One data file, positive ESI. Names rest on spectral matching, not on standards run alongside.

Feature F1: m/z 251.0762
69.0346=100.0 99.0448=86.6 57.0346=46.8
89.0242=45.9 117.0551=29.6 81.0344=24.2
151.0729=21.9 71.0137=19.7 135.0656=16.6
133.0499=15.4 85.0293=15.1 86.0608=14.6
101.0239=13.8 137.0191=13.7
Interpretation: Ion C9H15O8+, likely [M+H]+ of C9H14O8; structure open. (p = 0.97). It comes off at 1.5 min.
Annotated peaks: m/z 57.0346 C3H5O+ | m/z 69.0346 C4H5O+ | m/z 71.0137 C3H3O2+ | m/z 81.0344 C5H5O+ | m/z 85.0293 C4H5O2+ | m/z 89.0242 C3H5O3+ | m/z 99.0448 C5H7O2+ | m/z 101.0239 C4H5O3+ | m/z 117.0551 C5H9O3+ | m/z 133.0499 C5H9O4+ | m/z 135.0656 C5H11O4+
Ranked candidates for C9H14O8 [M+H]+: O=C(O)C=CC(=O)OCC(O)C(O)C(O)CO 0.12 | other 0.88

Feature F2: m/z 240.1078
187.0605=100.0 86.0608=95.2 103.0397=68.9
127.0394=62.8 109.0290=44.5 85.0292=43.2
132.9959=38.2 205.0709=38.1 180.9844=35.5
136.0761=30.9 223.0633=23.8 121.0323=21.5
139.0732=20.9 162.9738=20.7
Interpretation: Ion formula C8H18NO7+; adduct and structure open. (p = 1.00). It comes off at 1.5 min.
Annotated peaks: m/z 85.0292 C4H5O2+ | m/z 103.0397 C4H7O3+ | m/z 109.0290 C6H5O2+ | m/z 127.0394 C6H7O3+ | m/z 187.0605 C8H11O5+ (2 H2O + NH3 lost) | m/z 205.0709 C8H13O6+ (H2O + NH3 lost)

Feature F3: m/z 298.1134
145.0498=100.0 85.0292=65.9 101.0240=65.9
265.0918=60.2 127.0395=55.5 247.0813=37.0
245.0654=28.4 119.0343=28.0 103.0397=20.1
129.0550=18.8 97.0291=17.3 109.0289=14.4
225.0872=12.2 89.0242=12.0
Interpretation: Ion C10H20NO9+, likely [M+NH4]+ of C10H16O9; structure open. (p = 0.98). It comes off at 1.5 min.
Annotated peaks: m/z 85.0292 C4H5O2+ | m/z 89.0242 C3H5O3+ | m/z 97.0291 C5H5O2+ | m/z 101.0240 C4H5O3+ | m/z 103.0397 C4H7O3+ | m/z 109.0289 C6H5O2+ | m/z 119.0343 C4H7O4+ | m/z 127.0395 C6H7O3+ | m/z 129.0550 C6H9O3+ | m/z 145.0498 C6H9O4+ | m/z 245.0654 C10H13O7+ (2 H2O + NH3 lost)

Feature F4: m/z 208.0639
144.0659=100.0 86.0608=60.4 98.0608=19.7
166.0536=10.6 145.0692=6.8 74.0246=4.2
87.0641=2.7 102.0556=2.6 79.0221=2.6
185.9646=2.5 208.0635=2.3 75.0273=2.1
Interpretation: Ion C7H14NO4S+, likely [M+H]+ of C7H13NO4S; structure open. (p = 0.99). It comes off at 1.5 min.
Annotated peaks: m/z 74.0246 C2H4NO2+ | m/z 86.0608 C4H8NO+ | m/z 98.0608 C5H8NO+ | m/z 144.0659 C6H10NO3+ (CH4OS lost) | m/z 166.0536 C5H12NO3S+ (C2H2O lost) | m/z 208.0635 precursor
Ranked candidates for C7H13NO4S [M+H]+: N-Acetylmethionine sulfoxide, CC(=O)NC(CCS(C)=O)C(=O)O 0.20 | other 0.80

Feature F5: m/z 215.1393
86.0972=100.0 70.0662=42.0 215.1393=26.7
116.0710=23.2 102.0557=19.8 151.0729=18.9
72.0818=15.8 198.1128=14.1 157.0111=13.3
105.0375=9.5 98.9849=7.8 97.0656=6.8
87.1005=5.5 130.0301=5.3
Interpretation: Ion C10H19N2O3+, likely [M+H]+ of C10H18N2O3; structure open. Likely class: Carboxylic acids and derivatives. (p = 0.94). It comes off at 1.6 min.
Annotated peaks: m/z 70.0662 C4H8N+ | m/z 72.0818 C4H10N+ | m/z 86.0972 C5H12N+ | m/z 97.0656 C6H9O+ | m/z 102.0557 C4H8NO2+ | m/z 116.0710 C5H10NO2+ (C5H9NO lost) | m/z 198.1128 C10H16NO3+ (NH3 lost) | m/z 215.1393 precursor

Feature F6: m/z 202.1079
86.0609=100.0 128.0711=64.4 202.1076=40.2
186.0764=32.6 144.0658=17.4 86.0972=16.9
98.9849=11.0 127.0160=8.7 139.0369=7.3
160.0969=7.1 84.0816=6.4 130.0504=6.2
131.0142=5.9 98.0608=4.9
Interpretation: Ion formula C9H16NO4+; adduct and structure open. (p = 0.99). It comes off at 1.6 min.
Annotated peaks: m/z 84.0816 C5H10N+ | m/z 86.0609 C4H8NO+ | m/z 86.0972 C5H12N+ | m/z 98.0608 C5H8NO+ | m/z 128.0711 C6H10NO2+ (C3H6O2 lost) | m/z 130.0504 C5H8NO3+ (C4H8O lost) | m/z 144.0658 C6H10NO3+ (C3H6O lost) | m/z 160.0969 C7H14NO3+ (C2H2O lost) | m/z 186.0764 C8H12NO4+ (CH4 lost) | m/z 202.1076 precursor

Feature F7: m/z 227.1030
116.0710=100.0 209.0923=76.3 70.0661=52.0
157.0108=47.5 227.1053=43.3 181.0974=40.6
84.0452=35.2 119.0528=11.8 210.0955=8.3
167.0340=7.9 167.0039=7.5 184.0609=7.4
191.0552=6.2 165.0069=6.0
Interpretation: C10H14N2O4, seen as [M+H]+. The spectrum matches PyroGlu-Pro, O=C1CCC(C(=O)N2CCCC2C(=O)O)N1 (MSI level 2). It comes off at 1.9 min.
Annotated peaks: m/z 70.0661 C4H8N+ pyrrolinium (proline/pyrrolidine immonium) | m/z 84.0452 C4H6NO+ from *C1CCC(=O)N1 | m/z 116.0710 C5H10NO2+ | m/z 167.0340 C8H7O4+ (C2H8N2 lost) | m/z 181.0974 C9H13N2O2+ (CH2O2 lost) | m/z 184.0609 C8H10NO4+ (C2H5N lost) | m/z 209.0923 C10H13N2O3+ (H2O lost) | m/z 227.1053 precursor

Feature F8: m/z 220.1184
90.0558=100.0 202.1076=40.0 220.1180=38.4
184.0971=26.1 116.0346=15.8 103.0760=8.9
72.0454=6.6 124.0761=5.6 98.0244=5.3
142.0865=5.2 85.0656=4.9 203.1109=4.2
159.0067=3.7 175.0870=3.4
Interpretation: pantothenic acid, C9H17NO5, [M+H]+, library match (level 2). SMILES CC(C)(CO)C(O)C(=O)NCCC(=O)O. It comes off at 1.9 min.
Annotated peaks: m/z 72.0454 C3H6NO+ | m/z 85.0656 C5H9O+ | m/z 90.0558 C3H8NO2+ | m/z 98.0244 C4H4NO2+ | m/z 103.0760 C5H11O2+ from *C(O)C(C)(C)CO | m/z 116.0346 C4H6NO3+ from *C(=O)NCCC(=O)O | m/z 124.0761 C7H10NO+ (C2H8O4 lost) | m/z 142.0865 C7H12NO2+ (C2H6O3 lost) | m/z 184.0971 C9H14NO3+ (2 H2O lost) | m/z 202.1076 C9H16NO4+ (H2O lost) | m/z 220.1180 precursor

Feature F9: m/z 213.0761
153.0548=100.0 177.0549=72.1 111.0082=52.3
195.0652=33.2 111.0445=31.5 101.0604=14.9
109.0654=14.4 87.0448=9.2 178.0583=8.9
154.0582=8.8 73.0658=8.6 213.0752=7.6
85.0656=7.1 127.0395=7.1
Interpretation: Ion C10H13O5+, likely [M+H]+ of C10H12O5; structure open. (p = 0.95). It comes off at 2.0 min.
Annotated peaks: m/z 73.0658 C4H9O+ | m/z 85.0656 C5H9O+ | m/z 87.0448 C4H7O2+ | m/z 101.0604 C5H9O2+ | m/z 109.0654 C7H9O+ | m/z 111.0082 C5H3O3+ | m/z 111.0445 C6H7O2+ | m/z 127.0395 C6H7O3+ (C4H6O2 lost) | m/z 153.0548 C8H9O3+ (C2H4O2 lost) | m/z 177.0549 C10H9O3+ (2 H2O lost) | m/z 195.0652 C10H11O4+ (H2O lost) | m/z 213.0752 precursor
Ranked candidates for C10H12O5 [M+H]+: CC(=O)CC(O)Cc1cc(O)cc(=O)o1 (in silico) 0.11 | other 0.89

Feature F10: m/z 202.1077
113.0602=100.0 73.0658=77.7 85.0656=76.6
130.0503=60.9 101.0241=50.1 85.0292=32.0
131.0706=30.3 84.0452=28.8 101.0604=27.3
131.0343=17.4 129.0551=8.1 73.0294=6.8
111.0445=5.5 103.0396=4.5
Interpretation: Best ion formula, uncertain: C9H16NO4+. Another ion of the same compound would help confirm this. (p = 0.72). It comes off at 2.1 min.
Annotated peaks: m/z 73.0294 C3H5O2+ | m/z 73.0658 C4H9O+ | m/z 84.0452 C4H6NO+ | m/z 85.0292 C4H5O2+ | m/z 85.0656 C5H9O+ | m/z 101.0241 C4H5O3+ | m/z 101.0604 C5H9O2+ | m/z 103.0396 C4H7O3+ (C5H9NO lost) | m/z 111.0445 C6H7O2+ (C3H9NO2 lost) | m/z 113.0602 C6H9O2+ (C3H7NO2 lost) | m/z 129.0551 C6H9O3+ (C3H7NO lost) | m/z 130.0503 C5H8NO3+ (C4H8O lost) | m/z 131.0343 C5H7O4+ (C4H9N lost) | m/z 131.0706 C6H11O3+ (C3H5NO lost)

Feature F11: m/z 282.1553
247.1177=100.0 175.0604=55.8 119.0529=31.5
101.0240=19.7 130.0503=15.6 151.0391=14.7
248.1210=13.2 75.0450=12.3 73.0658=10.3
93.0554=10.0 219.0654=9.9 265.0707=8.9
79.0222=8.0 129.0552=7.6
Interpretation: Ion C11H24NO7+, likely [M+NH4]+ of C11H20O7; structure open. (p = 0.98). It comes off at 2.1 min.
Annotated peaks: m/z 73.0658 C4H9O+ | m/z 75.0450 C3H7O2+ | m/z 93.0554 C3H9O3+ | m/z 101.0240 C4H5O3+ | m/z 129.0552 C6H9O3+ | m/z 151.0391 C8H7O3+ | m/z 247.1177 C11H19O6+ (H2O + NH3 lost)

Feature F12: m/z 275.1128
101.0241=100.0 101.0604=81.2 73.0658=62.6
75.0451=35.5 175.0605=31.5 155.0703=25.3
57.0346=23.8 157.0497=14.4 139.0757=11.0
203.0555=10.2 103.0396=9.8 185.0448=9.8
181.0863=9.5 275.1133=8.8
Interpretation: Ion formula C12H19O7+; adduct and structure open. (p = 0.92). It comes off at 2.1 min.
Annotated peaks: m/z 57.0346 C3H5O+ | m/z 73.0658 C4H9O+ | m/z 75.0451 C3H7O2+ | m/z 101.0241 C4H5O3+ | m/z 101.0604 C5H9O2+ | m/z 103.0396 C4H7O3+ | m/z 139.0757 C8H11O2+ | m/z 155.0703 C8H11O3+ | m/z 157.0497 C7H9O4+ | m/z 175.0605 C7H11O5+ | m/z 181.0863 C10H13O3+ (C2H6O4 lost) | m/z 185.0448 C8H9O5+ (C4H10O2 lost) | m/z 203.0555 C8H11O6+ (C4H8O lost) | m/z 275.1133 precursor

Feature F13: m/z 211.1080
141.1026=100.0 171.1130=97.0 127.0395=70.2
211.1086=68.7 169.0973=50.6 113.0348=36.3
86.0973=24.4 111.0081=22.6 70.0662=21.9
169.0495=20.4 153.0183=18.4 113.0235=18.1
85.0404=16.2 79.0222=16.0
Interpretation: Ion formula C10H15N2O3+; adduct and structure open. Another ion of the same compound would help confirm this. (p = 0.92). It comes off at 2.3 min.
Annotated peaks: m/z 70.0662 C4H8N+ | m/z 85.0404 C3H5N2O+ | m/z 86.0973 C5H12N+ | m/z 111.0081 C5H3O3+ | m/z 113.0235 C5H5O3+ (C5H10N2 lost) | m/z 113.0348 C4H5N2O2+ (C6H10O lost) | m/z 127.0395 C6H7O3+ (C4H8N2 lost) | m/z 141.1026 C7H13N2O+ (C3H2O2 lost) | m/z 169.0973 C8H13N2O2+ (C2H2O lost) | m/z 211.1086 precursor

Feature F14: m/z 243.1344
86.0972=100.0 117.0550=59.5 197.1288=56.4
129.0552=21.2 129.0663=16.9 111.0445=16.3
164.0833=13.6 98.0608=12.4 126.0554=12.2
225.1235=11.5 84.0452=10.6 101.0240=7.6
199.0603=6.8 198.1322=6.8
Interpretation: Ion C11H19N2O4+, likely [M+H]+ of C11H18N2O4; structure open. (p = 0.96). It comes off at 2.3 min.
Annotated peaks: m/z 84.0452 C4H6NO+ | m/z 86.0972 C5H12N+ | m/z 98.0608 C5H8NO+ | m/z 101.0240 C4H5O3+ | m/z 111.0445 C6H7O2+ | m/z 117.0550 C5H9O3+ | m/z 126.0554 C6H8NO2+ | m/z 129.0552 C6H9O3+ | m/z 129.0663 C5H9N2O2+ | m/z 164.0833 C10H12O2+• | m/z 197.1288 C10H17N2O2+ (CH2O2 lost) | m/z 225.1235 C11H17N2O3+ (H2O lost)

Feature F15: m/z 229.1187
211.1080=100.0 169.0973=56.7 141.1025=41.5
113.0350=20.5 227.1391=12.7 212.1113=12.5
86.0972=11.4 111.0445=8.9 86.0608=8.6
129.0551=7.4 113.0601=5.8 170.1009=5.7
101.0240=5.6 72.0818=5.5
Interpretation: Ion formula C10H17N2O4+; adduct and structure open. (p = 1.00). It comes off at 2.4 min.
Annotated peaks: m/z 72.0818 C4H10N+ | m/z 86.0608 C4H8NO+ | m/z 86.0972 C5H12N+ | m/z 101.0240 C4H5O3+ | m/z 111.0445 C6H7O2+ | m/z 113.0350 C4H5N2O2+ | m/z 113.0601 C6H9O2+ | m/z 129.0551 C6H9O3+ | m/z 141.1025 C7H13N2O+ (C3H4O3 lost) | m/z 169.0973 C8H13N2O2+ (C2H4O2 lost) | m/z 211.1080 C10H15N2O3+ (H2O lost)

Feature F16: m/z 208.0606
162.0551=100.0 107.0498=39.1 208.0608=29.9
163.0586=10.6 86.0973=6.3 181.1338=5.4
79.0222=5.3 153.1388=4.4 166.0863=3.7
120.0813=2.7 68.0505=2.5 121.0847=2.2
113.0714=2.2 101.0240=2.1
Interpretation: Ion C10H10NO4+, likely [M+H]+ of C10H9NO4; structure open. (p = 0.92). It comes off at 2.5 min.
Annotated peaks: m/z 107.0498 C7H7O+ | m/z 162.0551 C9H8NO2+ (CH2O2 lost) | m/z 208.0608 precursor
Ranked candidates for C10H9NO4 [M+H]+: O=C1NC(C(=O)O)Cc2ccc(O)cc21 0.13 | JS-1, O=C(O)C1Cc2cc(O)c(O)cc2C=N1 0.04 | other 0.83

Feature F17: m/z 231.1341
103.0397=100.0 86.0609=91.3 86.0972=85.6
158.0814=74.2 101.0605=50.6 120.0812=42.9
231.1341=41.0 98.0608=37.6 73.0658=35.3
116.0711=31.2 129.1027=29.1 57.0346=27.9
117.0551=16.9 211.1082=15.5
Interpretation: Ion formula C10H19N2O4+; adduct and structure open. (p = 0.94). It comes off at 2.5 min.
Annotated peaks: m/z 57.0346 C3H5O+ | m/z 73.0658 C4H9O+ | m/z 86.0609 C4H8NO+ | m/z 86.0972 C5H12N+ | m/z 98.0608 C5H8NO+ | m/z 101.0605 C5H9O2+ | m/z 103.0397 C4H7O3+ | m/z 116.0711 C5H10NO2+ | m/z 117.0551 C5H9O3+ | m/z 120.0812 C8H10N+ | m/z 129.1027 C6H13N2O+ | m/z 158.0814 C7H12NO3+ (C3H7NO lost) | m/z 231.1341 precursor

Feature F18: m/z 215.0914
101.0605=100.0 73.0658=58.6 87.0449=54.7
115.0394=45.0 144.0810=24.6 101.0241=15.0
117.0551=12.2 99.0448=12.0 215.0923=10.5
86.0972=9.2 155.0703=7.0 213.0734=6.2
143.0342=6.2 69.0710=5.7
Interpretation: Ion formula C10H15O5+; adduct and structure open. Another ion of the same compound would help confirm this. (p = 0.91). It comes off at 2.6 min.
Annotated peaks: m/z 69.0710 C5H9+ | m/z 73.0658 C4H9O+ | m/z 87.0449 C4H7O2+ | m/z 99.0448 C5H7O2+ | m/z 101.0241 C4H5O3+ | m/z 101.0605 C5H9O2+ | m/z 115.0394 C5H7O3+ | m/z 117.0551 C5H9O3+ (C5H6O2 lost) | m/z 143.0342 C6H7O4+ (C4H8O lost) | m/z 155.0703 C8H11O3+ (C2H4O2 lost) | m/z 215.0923 precursor

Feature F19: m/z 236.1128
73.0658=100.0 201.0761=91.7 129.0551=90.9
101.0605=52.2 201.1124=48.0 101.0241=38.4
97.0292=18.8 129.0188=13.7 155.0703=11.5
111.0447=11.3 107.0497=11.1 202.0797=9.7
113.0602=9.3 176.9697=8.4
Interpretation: Ion C9H18NO6+, likely [M+NH4]+ of C9H14O6; structure open. (p = 0.98). It comes off at 2.6 min.
Annotated peaks: m/z 73.0658 C4H9O+ | m/z 97.0292 C5H5O2+ | m/z 101.0241 C4H5O3+ | m/z 101.0605 C5H9O2+ | m/z 107.0497 C7H7O+ | m/z 111.0447 C6H7O2+ | m/z 113.0602 C6H9O2+ | m/z 129.0188 C5H5O4+ | m/z 129.0551 C6H9O3+ | m/z 155.0703 C8H11O3+ (CH7NO3 lost) | m/z 201.0761 C9H13O5+ (H2O + NH3 lost)

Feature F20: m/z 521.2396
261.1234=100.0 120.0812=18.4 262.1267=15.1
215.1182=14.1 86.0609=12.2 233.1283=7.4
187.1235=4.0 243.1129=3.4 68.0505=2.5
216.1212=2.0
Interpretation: Ion formula C28H33N4O6+; adduct and structure open. (p = 1.00). It comes off at 2.6 min.
Annotated peaks: m/z 86.0609 C4H8NO+ | m/z 120.0812 C8H10N+ | m/z 187.1235 C12H15N2+ | m/z 215.1182 C13H15N2O+ | m/z 233.1283 C13H17N2O2+ | m/z 261.1234 C14H17N2O3+

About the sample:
Organism or sample type: Fusarium fujikuroi
Acquired on: Q Exactive
Study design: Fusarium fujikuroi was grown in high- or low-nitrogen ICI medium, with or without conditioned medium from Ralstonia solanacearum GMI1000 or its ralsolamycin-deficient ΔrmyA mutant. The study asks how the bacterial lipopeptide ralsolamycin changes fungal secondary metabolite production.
Run details: medium: low-nitrogen ICI medium (6 mM NH4NO3); material: culture extract; treatment: unconditioned medium control
Dataset: Fusarium
Keywords: Co-Culture 10% ICI 100% ICI
